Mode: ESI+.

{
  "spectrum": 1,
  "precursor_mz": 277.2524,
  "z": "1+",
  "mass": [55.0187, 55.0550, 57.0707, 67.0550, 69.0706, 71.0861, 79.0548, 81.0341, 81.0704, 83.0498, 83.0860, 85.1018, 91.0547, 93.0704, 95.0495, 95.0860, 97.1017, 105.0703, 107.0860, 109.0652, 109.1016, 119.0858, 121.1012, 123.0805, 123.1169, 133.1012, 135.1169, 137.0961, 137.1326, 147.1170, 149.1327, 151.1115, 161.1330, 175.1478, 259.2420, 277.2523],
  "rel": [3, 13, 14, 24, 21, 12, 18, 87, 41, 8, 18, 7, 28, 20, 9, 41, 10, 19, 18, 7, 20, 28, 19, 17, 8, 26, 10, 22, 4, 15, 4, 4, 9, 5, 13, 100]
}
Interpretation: Ion formula C19H33O+; adduct and structure open. RT = 385 s.
Peak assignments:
  55.0550: C4H7+
  57.0707: C4H9+
  67.0550: C5H7+
  69.0706: C5H9+
  71.0861: C5H11+
  79.0548: C6H7+
  81.0341: C5H5O+
  81.0704: C6H9+
  83.0498: C5H7O+
  83.0860: C6H11+
  85.1018: C6H13+
  91.0547: C7H7+
  93.0704: C7H9+
  95.0495: C6H7O+
  95.0860: C7H11+
  97.1017: C7H13+
  105.0703: C8H9+
  107.0860: C8H11+
  109.0652: C7H9O+
  109.1016: C8H13+
  119.0858: C9H11+
  121.1012: C9H13+
  123.0805: C8H11O+
  123.1169: C9H15+
  133.1012: C10H13+
  135.1169: C10H15+
  137.0961: C9H13O+
  137.1326: C10H17+
  147.1170: C11H15+
  149.1327: C11H17+
  151.1115: C10H15O+
  161.1330: C12H17+
  175.1478: C13H19+
  259.2420: C19H31+ (loss of H2O)
  277.2523: precursor

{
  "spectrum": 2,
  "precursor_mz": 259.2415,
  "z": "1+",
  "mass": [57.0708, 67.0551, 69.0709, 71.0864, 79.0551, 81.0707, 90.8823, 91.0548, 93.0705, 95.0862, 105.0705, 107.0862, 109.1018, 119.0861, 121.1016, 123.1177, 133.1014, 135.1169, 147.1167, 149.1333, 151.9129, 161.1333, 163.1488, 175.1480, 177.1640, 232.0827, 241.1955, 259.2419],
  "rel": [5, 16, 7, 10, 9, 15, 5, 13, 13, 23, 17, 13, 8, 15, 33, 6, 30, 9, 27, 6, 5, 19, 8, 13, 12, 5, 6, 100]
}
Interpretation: Ion formula C19H31+; adduct and structure open. RT = 392 s.
Peak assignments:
  57.0708: C4H9+
  67.0551: C5H7+
  69.0709: C5H9+
  71.0864: C5H11+
  79.0551: C6H7+
  81.0707: C6H9+
  91.0548: C7H7+
  93.0705: C7H9+
  95.0862: C7H11+
  105.0705: C8H9+
  107.0862: C8H11+
  109.1018: C8H13+
  119.0861: C9H11+
  121.1016: C9H13+
  123.1177: C9H15+
  133.1014: C10H13+
  135.1169: C10H15+
  147.1167: C11H15+
  149.1333: C11H17+
  161.1333: C12H17+ (loss of C7H14)
  163.1488: C12H19+ (loss of C7H12)
  175.1480: C13H19+ (loss of C6H12)
  177.1640: C13H21+ (loss of C6H10)
  259.2419: precursor

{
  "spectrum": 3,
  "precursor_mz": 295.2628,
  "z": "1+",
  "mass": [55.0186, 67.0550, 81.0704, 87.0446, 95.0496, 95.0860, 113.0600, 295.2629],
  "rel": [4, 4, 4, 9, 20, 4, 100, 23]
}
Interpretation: Ion formula C19H35O2+; adduct and structure open. RT = 394 s.
Peak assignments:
  55.0186: C3H3O+
  81.0704: C6H9+
  87.0446: C4H7O2+
  95.0496: C6H7O+
  113.0600: C6H9O2+
  295.2629: precursor

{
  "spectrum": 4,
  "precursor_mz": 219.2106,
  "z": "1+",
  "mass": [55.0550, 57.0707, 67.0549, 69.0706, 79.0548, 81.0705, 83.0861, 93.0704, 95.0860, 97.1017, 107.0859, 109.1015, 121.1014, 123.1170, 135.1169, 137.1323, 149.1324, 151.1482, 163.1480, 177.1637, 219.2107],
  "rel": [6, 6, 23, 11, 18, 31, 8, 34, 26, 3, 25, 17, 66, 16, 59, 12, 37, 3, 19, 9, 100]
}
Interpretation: Ion formula C16H27+; adduct and structure open. RT = 379 s.
Peak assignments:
  55.0550: C4H7+
  57.0707: C4H9+
  67.0549: C5H7+
  69.0706: C5H9+
  79.0548: C6H7+
  81.0705: C6H9+
  83.0861: C6H11+
  93.0704: C7H9+
  95.0860: C7H11+
  97.1017: C7H13+
  107.0859: C8H11+
  109.1015: C8H13+
  121.1014: C9H13+ (loss of C7H14)
  123.1170: C9H15+ (loss of C7H12)
  135.1169: C10H15+ (loss of C6H12)
  137.1323: C10H17+ (loss of C6H10)
  149.1324: C11H17+ (loss of C5H10)
  151.1482: C11H19+ (loss of C5H8)
  163.1480: C12H19+ (loss of C4H8)
  177.1637: C13H21+ (loss of C3H6)
  219.2107: precursor

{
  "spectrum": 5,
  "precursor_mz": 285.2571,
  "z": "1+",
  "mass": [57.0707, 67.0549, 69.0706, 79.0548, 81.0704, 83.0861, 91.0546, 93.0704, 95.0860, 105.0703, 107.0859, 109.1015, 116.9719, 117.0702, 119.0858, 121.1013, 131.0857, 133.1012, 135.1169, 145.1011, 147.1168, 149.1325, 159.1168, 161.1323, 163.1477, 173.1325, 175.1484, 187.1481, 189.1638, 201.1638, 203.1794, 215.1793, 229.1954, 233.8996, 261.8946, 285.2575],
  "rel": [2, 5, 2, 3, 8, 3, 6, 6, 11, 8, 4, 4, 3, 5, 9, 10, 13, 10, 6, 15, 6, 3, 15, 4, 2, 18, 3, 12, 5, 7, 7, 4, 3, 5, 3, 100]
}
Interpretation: Ion formula C21H33+; adduct and structure open. RT = 389 s.
Peak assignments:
  57.0707: C4H9+
  67.0549: C5H7+
  69.0706: C5H9+
  79.0548: C6H7+
  81.0704: C6H9+
  83.0861: C6H11+
  91.0546: C7H7+
  93.0704: C7H9+
  95.0860: C7H11+
  105.0703: C8H9+
  107.0859: C8H11+
  109.1015: C8H13+
  117.0702: C9H9+
  119.0858: C9H11+
  121.1013: C9H13+
  131.0857: C10H11+
  133.1012: C10H13+
  135.1169: C10H15+
  145.1011: C11H13+
  147.1168: C11H15+
  149.1325: C11H17+
  159.1168: C12H15+
  161.1323: C12H17+
  163.1477: C12H19+
  173.1325: C13H17+
  175.1484: C13H19+
  187.1481: C14H19+ (loss of C7H14)
  189.1638: C14H21+ (loss of C7H12)
  201.1638: C15H21+ (loss of C6H12)
  203.1794: C15H23+ (loss of C6H10)
  215.1793: C16H23+ (loss of C5H10)
  229.1954: C17H25+ (loss of C4H8)
  285.2575: precursor

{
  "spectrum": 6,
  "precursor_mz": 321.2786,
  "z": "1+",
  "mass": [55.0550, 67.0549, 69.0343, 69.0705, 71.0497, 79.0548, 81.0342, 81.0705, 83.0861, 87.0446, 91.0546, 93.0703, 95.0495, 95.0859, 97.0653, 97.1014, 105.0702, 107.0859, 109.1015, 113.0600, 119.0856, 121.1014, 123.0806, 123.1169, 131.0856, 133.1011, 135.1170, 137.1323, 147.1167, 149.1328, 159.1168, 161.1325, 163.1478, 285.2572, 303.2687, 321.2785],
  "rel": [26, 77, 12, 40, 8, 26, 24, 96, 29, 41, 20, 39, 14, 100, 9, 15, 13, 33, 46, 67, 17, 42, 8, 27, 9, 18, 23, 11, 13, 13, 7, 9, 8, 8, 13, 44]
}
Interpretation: Ion formula C21H37O2+; adduct and structure open. RT = 399 s.
Peak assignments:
  55.0550: C4H7+
  67.0549: C5H7+
  69.0343: C4H5O+
  69.0705: C5H9+
  71.0497: C4H7O+
  79.0548: C6H7+
  81.0342: C5H5O+
  81.0705: C6H9+
  83.0861: C6H11+
  87.0446: C4H7O2+
  91.0546: C7H7+
  93.0703: C7H9+
  95.0495: C6H7O+
  95.0859: C7H11+
  97.0653: C6H9O+
  97.1014: C7H13+
  105.0702: C8H9+
  107.0859: C8H11+
  109.1015: C8H13+
  113.0600: C6H9O2+
  119.0856: C9H11+
  121.1014: C9H13+
  123.0806: C8H11O+
  123.1169: C9H15+
  131.0856: C10H11+
  133.1011: C10H13+
  135.1170: C10H15+
  137.1323: C10H17+
  147.1167: C11H15+
  149.1328: C11H17+
  159.1168: C12H15+
  161.1325: C12H17+
  163.1478: C12H19+
  285.2572: C21H33+ (loss of 2 H2O)
  303.2687: C21H35O+ (loss of H2O)
  321.2785: precursor

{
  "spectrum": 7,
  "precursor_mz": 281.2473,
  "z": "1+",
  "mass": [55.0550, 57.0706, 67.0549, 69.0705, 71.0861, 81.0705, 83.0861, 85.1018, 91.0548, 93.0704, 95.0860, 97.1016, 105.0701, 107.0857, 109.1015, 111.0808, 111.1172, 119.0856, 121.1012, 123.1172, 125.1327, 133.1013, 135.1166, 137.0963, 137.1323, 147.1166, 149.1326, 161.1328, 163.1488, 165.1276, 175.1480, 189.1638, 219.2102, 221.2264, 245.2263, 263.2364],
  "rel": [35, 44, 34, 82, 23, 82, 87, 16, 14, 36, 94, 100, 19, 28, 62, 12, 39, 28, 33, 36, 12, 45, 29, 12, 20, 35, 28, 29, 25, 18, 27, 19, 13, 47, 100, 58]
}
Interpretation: Ion formula C18H33O2+; adduct and structure open. Likely class: Fatty Acyls. RT = 387 s.
Peak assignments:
  55.0550: C4H7+
  57.0706: C4H9+
  67.0549: C5H7+
  69.0705: C5H9+
  71.0861: C5H11+
  81.0705: C6H9+
  83.0861: C6H11+
  85.1018: C6H13+
  91.0548: C7H7+
  93.0704: C7H9+
  95.0860: C7H11+
  97.1016: C7H13+
  105.0701: C8H9+
  107.0857: C8H11+
  109.1015: C8H13+
  111.0808: C7H11O+
  111.1172: C8H15+
  119.0856: C9H11+
  121.1012: C9H13+
  123.1172: C9H15+
  125.1327: C9H17+
  133.1013: C10H13+
  135.1166: C10H15+
  137.0963: C9H13O+
  137.1323: C10H17+
  147.1166: C11H15+
  149.1326: C11H17+
  163.1488: C12H19+
  165.1276: C11H17O+
  219.2102: C16H27+ (loss of C2H6O2)
  221.2264: C16H29+ (loss of C2H4O2)
  245.2263: C18H29+ (loss of 2 H2O)
  263.2364: C18H31O+ (loss of H2O)

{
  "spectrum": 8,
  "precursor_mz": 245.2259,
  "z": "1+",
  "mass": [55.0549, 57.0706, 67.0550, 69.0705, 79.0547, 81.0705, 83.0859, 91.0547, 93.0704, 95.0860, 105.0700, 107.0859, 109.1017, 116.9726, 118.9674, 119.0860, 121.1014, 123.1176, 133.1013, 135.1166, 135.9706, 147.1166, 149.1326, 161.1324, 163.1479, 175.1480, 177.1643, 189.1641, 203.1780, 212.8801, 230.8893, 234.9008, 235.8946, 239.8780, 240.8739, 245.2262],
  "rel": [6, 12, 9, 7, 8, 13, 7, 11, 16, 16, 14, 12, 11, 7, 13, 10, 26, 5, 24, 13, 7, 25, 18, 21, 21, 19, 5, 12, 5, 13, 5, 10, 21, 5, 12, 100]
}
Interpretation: Ion formula C18H29+; adduct and structure open. RT = 381 s.
Peak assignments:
  55.0549: C4H7+
  57.0706: C4H9+
  67.0550: C5H7+
  69.0705: C5H9+
  79.0547: C6H7+
  81.0705: C6H9+
  83.0859: C6H11+
  91.0547: C7H7+
  93.0704: C7H9+
  95.0860: C7H11+
  105.0700: C8H9+
  107.0859: C8H11+
  109.1017: C8H13+
  119.0860: C9H11+
  121.1014: C9H13+
  123.1176: C9H15+
  133.1013: C10H13+
  135.1166: C10H15+
  147.1166: C11H15+ (loss of C7H14)
  149.1326: C11H17+ (loss of C7H12)
  161.1324: C12H17+ (loss of C6H12)
  163.1479: C12H19+ (loss of C6H10)
  175.1480: C13H19+ (loss of C5H10)
  177.1643: C13H21+ (loss of C5H8)
  189.1641: C14H21+ (loss of C4H8)
  245.2262: precursor

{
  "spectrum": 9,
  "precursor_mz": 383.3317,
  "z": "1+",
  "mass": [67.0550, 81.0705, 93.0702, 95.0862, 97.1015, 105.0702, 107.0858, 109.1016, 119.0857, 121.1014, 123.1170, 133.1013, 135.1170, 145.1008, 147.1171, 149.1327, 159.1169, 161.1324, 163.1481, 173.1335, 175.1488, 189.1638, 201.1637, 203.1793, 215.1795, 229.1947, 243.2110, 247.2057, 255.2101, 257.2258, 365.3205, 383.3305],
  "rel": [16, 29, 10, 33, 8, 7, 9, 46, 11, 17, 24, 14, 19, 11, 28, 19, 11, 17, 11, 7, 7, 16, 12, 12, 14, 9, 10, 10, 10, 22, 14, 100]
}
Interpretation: Ion formula C27H43O+; adduct and structure open. Likely class: Steroids and steroid derivatives. RT = 388 s.
Peak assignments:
  67.0550: C5H7+
  81.0705: C6H9+
  93.0702: C7H9+
  95.0862: C7H11+
  97.1015: C7H13+
  105.0702: C8H9+
  107.0858: C8H11+
  109.1016: C8H13+
  119.0857: C9H11+
  121.1014: C9H13+
  123.1170: C9H15+
  133.1013: C10H13+
  135.1170: C10H15+
  145.1008: C11H13+
  147.1171: C11H15+
  149.1327: C11H17+
  159.1169: C12H15+
  161.1324: C12H17+
  163.1481: C12H19+
  173.1335: C13H17+
  175.1488: C13H19+
  189.1638: C14H21+
  201.1637: C15H21+
  203.1793: C15H23+
  215.1795: C16H23+
  229.1947: C17H25+
  243.2110: C18H27+
  247.2057: C17H27O+
  255.2101: C19H27+
  257.2258: C19H29+
  365.3205: C27H41+ (loss of H2O)
  383.3305: precursor

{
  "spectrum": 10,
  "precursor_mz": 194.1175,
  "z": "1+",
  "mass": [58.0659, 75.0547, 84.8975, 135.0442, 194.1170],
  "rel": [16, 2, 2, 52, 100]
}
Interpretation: Ion C11H16NO2+, likely [M+H]+ of C11H15NO2; structure open. RT = 400 s.
Peak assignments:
  58.0659: C3H8N+
  135.0442: C8H7O2+ (loss of C3H9N)
  194.1170: precursor
Structure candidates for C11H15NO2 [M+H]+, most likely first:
  0.24 1,3-Benzodioxolylbutanamine, CCC(N)Cc1ccc2c(c1)OCO2
  0.06 3-[[ethyl(methyl)amino]methyl]benzoic acid, CCN(C)Cc1cccc(C(=O)O)c1
  0.70 other

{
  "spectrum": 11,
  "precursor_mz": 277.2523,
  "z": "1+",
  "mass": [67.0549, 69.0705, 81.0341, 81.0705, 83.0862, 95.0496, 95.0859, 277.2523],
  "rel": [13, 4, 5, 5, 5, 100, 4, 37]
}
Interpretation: Ion formula C19H33O+; adduct and structure open. RT = 401 s.
Peak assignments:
  67.0549: C5H7+
  69.0705: C5H9+
  81.0341: C5H5O+
  81.0705: C6H9+
  83.0862: C6H11+
  95.0496: C6H7O+
  277.2523: precursor
Structure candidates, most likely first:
  0.08 1-(furan-2-yl)pentadecan-1-ol, CCCCCCCCCCCCCCC(O)c1ccco1 as [M+H-H2O]+
  0.06 2-[(E)-pentadec-1-enyl]furan, CCCCCCCCCCCCCC=Cc1ccco1 as [M+H]+
  0.86 other

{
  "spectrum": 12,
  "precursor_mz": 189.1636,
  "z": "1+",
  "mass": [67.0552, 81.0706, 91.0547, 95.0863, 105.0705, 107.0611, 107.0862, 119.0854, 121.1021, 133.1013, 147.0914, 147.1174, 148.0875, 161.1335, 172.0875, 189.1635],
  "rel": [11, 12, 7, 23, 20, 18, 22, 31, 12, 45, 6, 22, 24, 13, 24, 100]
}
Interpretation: Ion formula C14H21+; adduct and structure open. RT = 398 s.
Peak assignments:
  67.0552: C5H7+
  81.0706: C6H9+
  91.0547: C7H7+ (loss of C7H14)
  95.0863: C7H11+ (loss of C7H10)
  105.0705: C8H9+ (loss of C6H12)
  107.0862: C8H11+ (loss of C6H10)
  119.0854: C9H11+ (loss of C5H10)
  121.1021: C9H13+ (loss of C5H8)
  133.1013: C10H13+ (loss of C4H8)
  147.1174: C11H15+ (loss of C3H6)
  161.1335: C12H17+ (loss of C2H4)
  189.1635: precursor

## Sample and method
Organism or sample type: Homo sapiens
Mass spectrometer: Q Exactive
Sample metadata: extract: methanol-water (1:1); method: C18 reverse phase, ESI positive, Q Exactive; treatment: anti-inflammatory diet; time: visit T1; clinical group: rheumatoid arthritis; material: feces
Project: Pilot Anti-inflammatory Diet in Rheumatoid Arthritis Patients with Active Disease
Tags: rheumatoid arthritis, diet
